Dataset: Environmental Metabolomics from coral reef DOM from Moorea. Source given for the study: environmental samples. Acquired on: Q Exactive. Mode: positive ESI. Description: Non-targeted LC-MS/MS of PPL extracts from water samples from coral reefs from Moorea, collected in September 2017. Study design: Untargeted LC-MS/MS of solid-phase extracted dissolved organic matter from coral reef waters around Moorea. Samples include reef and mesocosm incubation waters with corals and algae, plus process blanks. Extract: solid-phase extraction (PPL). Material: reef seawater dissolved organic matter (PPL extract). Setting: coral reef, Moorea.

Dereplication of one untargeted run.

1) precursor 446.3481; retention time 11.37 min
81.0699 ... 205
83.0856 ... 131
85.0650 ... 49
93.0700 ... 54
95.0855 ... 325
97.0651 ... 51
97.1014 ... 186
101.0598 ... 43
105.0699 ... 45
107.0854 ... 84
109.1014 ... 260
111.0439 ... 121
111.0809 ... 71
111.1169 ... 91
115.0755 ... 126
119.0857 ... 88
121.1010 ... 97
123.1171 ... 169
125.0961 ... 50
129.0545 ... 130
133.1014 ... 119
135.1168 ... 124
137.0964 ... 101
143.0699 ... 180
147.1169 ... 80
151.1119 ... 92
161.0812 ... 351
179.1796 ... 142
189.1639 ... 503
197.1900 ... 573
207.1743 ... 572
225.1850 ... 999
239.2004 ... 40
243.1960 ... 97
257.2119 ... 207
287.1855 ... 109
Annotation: Ion C24H48NO6+, likely [M+NH4]+ of C24H44O6; structure open. Confidence 0.93.
Annotated peaks: 81.0699 = C6H9+ | 83.0856 = C6H11+ | 85.0650 = C5H9O+ | 93.0700 = C7H9+ | 95.0855 = C7H11+ | 97.0651 = C6H9O+ | 97.1014 = C7H13+ | 101.0598 = C5H9O2+ | 105.0699 = C8H9+ | 107.0854 = C8H11+ | 109.1014 = C8H13+ | 111.0439 = C6H7O2+ | 111.0809 = C7H11O+ | 111.1169 = C8H15+ | 115.0755 = C6H11O2+ | 119.0857 = C9H11+ | 121.1010 = C9H13+ | 123.1171 = C9H15+ | 125.0961 = C8H13O+ | 129.0545 = C6H9O3+ | 133.1014 = C10H13+ | 135.1168 = C10H15+ | 137.0964 = C9H13O+ | 143.0699 = C7H11O3+ | 147.1169 = C11H15+ | 151.1119 = C10H15O+ | 161.0812 = C7H13O4+ | 179.1796 = C13H23+ | 189.1639 = C14H21+ | 197.1900 = C13H25O+ | 207.1743 = C14H23O+ | 225.1850 = C14H25O2+ | 239.2004 = C15H27O2+ | 243.1960 = C14H27O3+ | 257.2119 = C15H29O3+ | 287.1855 = C15H27O5+

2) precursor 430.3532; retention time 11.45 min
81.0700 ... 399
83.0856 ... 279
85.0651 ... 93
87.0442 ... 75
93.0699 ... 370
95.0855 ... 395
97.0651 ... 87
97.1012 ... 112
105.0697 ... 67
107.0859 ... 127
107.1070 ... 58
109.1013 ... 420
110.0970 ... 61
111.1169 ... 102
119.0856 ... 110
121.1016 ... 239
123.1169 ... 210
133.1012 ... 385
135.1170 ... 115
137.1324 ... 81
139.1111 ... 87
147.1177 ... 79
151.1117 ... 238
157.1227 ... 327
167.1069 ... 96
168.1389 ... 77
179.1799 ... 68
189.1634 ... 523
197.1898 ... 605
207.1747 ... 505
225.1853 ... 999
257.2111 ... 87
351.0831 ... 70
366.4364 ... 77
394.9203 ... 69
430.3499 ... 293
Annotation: Composition C24H48NO5+; not identified further. Confidence 0.98.
Annotated peaks: 81.0700 = C6H9+ | 83.0856 = C6H11+ | 85.0651 = C5H9O+ | 87.0442 = C4H7O2+ | 93.0699 = C7H9+ | 95.0855 = C7H11+ | 97.0651 = C6H9O+ | 97.1012 = C7H13+ | 105.0697 = C8H9+ | 107.0859 = C8H11+ | 109.1013 = C8H13+ | 111.1169 = C8H15+ | 119.0856 = C9H11+ | 121.1016 = C9H13+ | 123.1169 = C9H15+ | 133.1012 = C10H13+ | 135.1170 = C10H15+ | 137.1324 = C10H17+ | 139.1111 = C9H15O+ | 147.1177 = C11H15+ | 151.1117 = C10H15O+ | 157.1227 = C9H17O2+ | 167.1069 = C10H15O2+ | 168.1389 = C10H18NO+ | 179.1799 = C13H23+ | 189.1634 = C14H21+ | 197.1898 = C13H25O+ | 207.1747 = C14H23O+ | 225.1853 = C14H25O2+ | 257.2111 = C15H29O3+ | 430.3499 = precursor

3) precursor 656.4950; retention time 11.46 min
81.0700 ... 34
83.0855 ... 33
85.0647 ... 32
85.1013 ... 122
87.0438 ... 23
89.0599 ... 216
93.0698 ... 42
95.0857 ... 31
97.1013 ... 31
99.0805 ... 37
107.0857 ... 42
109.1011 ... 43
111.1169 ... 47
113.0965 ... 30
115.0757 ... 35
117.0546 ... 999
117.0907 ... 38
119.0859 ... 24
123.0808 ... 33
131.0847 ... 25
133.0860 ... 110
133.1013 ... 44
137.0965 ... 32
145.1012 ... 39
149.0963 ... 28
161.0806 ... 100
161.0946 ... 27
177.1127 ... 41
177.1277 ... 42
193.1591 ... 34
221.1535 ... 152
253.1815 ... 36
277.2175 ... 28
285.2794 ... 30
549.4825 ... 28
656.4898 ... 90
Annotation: Ion C33H70NO11+, likely [M+NH4]+ of C33H66O11; structure open. Confidence 0.96.
Annotated peaks: 85.1013 = C6H13+ | 89.0599 = C4H9O2+ | 93.0698 = C7H9+ | 107.0857 = C8H11+ | 109.1011 = C8H13+ | 111.1169 = C8H15+ | 117.0546 = C5H9O3+ | 133.0860 = C6H13O3+ | 133.1013 = C10H13+ | 161.0806 = C7H13O4+ | 177.1127 = C8H17O4+ | 177.1277 = C12H17O+ | 221.1535 = C14H21O2+ | 656.4898 = precursor
Ranked candidates for C33H66O11 [M+NH4]+: CCCCCCCCCCCCCCOCCOCCOCCOCCOCCOCCOCCOCCOCC(=O)OC (in silico) (15%) | none of these (85%)

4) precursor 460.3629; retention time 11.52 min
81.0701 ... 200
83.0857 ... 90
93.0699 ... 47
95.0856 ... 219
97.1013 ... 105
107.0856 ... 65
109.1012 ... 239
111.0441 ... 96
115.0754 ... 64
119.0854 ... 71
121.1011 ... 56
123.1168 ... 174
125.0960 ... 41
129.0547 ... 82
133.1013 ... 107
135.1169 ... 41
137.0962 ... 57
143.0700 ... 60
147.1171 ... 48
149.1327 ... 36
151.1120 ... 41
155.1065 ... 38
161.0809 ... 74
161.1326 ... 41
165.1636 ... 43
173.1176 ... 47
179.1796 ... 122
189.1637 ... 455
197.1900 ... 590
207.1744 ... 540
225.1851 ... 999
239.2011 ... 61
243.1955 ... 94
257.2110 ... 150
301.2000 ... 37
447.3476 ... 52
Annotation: Ion C25H50NO6+, likely [M+NH4]+ of C25H46O6; structure open. Confidence 0.90.
Annotated peaks: 81.0701 = C6H9+ | 83.0857 = C6H11+ | 93.0699 = C7H9+ | 95.0856 = C7H11+ | 97.1013 = C7H13+ | 107.0856 = C8H11+ | 109.1012 = C8H13+ | 111.0441 = C6H7O2+ | 115.0754 = C6H11O2+ | 119.0854 = C9H11+ | 121.1011 = C9H13+ | 123.1168 = C9H15+ | 125.0960 = C8H13O+ | 129.0547 = C6H9O3+ | 133.1013 = C10H13+ | 135.1169 = C10H15+ | 137.0962 = C9H13O+ | 143.0700 = C7H11O3+ | 147.1171 = C11H15+ | 151.1120 = C10H15O+ | 161.0809 = C7H13O4+ | 161.1326 = C12H17+ | 165.1636 = C12H21+ | 173.1176 = C9H17O3+ | 179.1796 = C13H23+ | 189.1637 = C14H21+ | 197.1900 = C13H25O+ | 207.1744 = C14H23O+ | 225.1851 = C14H25O2+ | 239.2011 = C15H27O2+ | 243.1955 = C14H27O3+ | 257.2110 = C15H29O3+

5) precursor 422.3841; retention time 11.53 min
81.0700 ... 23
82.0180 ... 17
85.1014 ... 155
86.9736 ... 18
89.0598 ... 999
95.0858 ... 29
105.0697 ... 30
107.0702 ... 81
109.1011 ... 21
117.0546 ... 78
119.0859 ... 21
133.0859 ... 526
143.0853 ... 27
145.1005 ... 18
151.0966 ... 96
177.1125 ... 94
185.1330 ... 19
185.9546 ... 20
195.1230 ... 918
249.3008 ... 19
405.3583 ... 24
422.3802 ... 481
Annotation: Ion C23H52NO5+, likely [M+NH4]+ of C23H48O5; structure open. Confidence 0.95.
Annotated peaks: 85.1014 = C6H13+ | 107.0702 = C4H11O3+ | 117.0546 = C5H9O3+ | 151.0966 = C6H15O4+ | 195.1230 = C8H19O5+ | 422.3802 = precursor
Ranked candidates for C23H48O5 [M+NH4]+: 2-[2-[2-(2-pentadecoxyethoxy)ethoxy]ethoxy]ethanol, CCCCCCCCCCCCCCCOCCOCCOCCOCCO (52%) | none of these (48%)

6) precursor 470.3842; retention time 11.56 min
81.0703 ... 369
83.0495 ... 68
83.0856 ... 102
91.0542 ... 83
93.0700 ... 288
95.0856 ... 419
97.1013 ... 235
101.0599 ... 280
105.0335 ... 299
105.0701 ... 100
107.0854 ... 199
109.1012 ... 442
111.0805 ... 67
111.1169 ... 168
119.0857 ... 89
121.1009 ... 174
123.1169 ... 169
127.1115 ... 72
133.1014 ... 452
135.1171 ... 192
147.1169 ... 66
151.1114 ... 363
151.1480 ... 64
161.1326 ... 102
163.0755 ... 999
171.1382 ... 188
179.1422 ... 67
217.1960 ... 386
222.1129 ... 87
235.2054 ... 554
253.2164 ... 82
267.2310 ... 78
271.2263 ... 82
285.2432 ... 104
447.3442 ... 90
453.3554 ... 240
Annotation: Composition C27H52NO5+; not identified further. Confidence 1.00.
Annotated peaks: 81.0703 = C6H9+ | 83.0495 = C5H7O+ | 83.0856 = C6H11+ | 91.0542 = C7H7+ | 93.0700 = C7H9+ | 95.0856 = C7H11+ | 97.1013 = C7H13+ | 101.0599 = C5H9O2+ | 105.0335 = C7H5O+ | 105.0701 = C8H9+ | 107.0854 = C8H11+ | 109.1012 = C8H13+ | 111.0805 = C7H11O+ | 111.1169 = C8H15+ | 119.0857 = C9H11+ | 121.1009 = C9H13+ | 123.1169 = C9H15+ | 127.1115 = C8H15O+ | 133.1014 = C10H13+ | 135.1171 = C10H15+ | 147.1169 = C11H15+ | 151.1114 = C10H15O+ | 151.1480 = C11H19+ | 161.1326 = C12H17+ | 163.0755 = C10H11O2+ | 171.1382 = C10H19O2+ | 179.1422 = C12H19O+ | 217.1960 = C16H25+ | 222.1129 = C12H16NO3+ | 235.2054 = C16H27O+ | 253.2164 = C16H29O2+ | 267.2310 = C17H31O2+ | 271.2263 = C16H31O3+ | 285.2432 = C17H33O3+

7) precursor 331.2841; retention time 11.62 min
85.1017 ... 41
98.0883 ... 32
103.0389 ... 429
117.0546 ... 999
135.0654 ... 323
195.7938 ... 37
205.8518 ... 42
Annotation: Ion C19H39O4+, likely [M+H]+ of C19H38O4; structure open. Confidence 0.94.
Annotated peaks: 85.1017 = C6H13+ | 103.0389 = C4H7O3+ | 117.0546 = C5H9O3+ | 135.0654 = C5H11O4+

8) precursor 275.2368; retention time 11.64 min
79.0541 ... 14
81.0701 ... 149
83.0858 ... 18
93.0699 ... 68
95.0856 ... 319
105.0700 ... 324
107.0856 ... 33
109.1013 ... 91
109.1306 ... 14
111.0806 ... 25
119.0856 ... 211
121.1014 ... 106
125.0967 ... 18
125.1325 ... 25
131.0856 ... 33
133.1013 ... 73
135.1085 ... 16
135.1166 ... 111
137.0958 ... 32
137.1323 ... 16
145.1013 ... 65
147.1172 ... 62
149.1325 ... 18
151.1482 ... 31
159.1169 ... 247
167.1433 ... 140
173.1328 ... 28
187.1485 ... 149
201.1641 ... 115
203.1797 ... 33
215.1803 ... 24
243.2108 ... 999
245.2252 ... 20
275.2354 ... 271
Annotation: Composition C19H31O+; not identified further. Confidence 0.99.
Annotated peaks: 81.0701 = C6H9+ | 93.0699 = C7H9+ | 95.0856 = C7H11+ | 105.0700 = C8H9+ | 109.1013 = C8H13+ | 119.0856 = C9H11+ | 121.1014 = C9H13+ | 133.1013 = C10H13+ | 135.1166 = C10H15+ | 145.1013 = C11H13+ | 147.1172 = C11H15+ | 159.1169 = C12H15+ | 167.1433 = C11H19O+ | 187.1485 = C14H19+ | 201.1641 = C15H21+ | 243.2108 = C18H27+ | 275.2354 = precursor
Ranked candidates: COCC1(C)CCCC2(C)C3=C(CCC(OC)C3)CCC12 as [M+H-H2O]+ (19%) | COCC12CCC3CCCCC1(C)C31CCC(C)=C1C2 as [M+H]+ (9%) | none of these (72%)
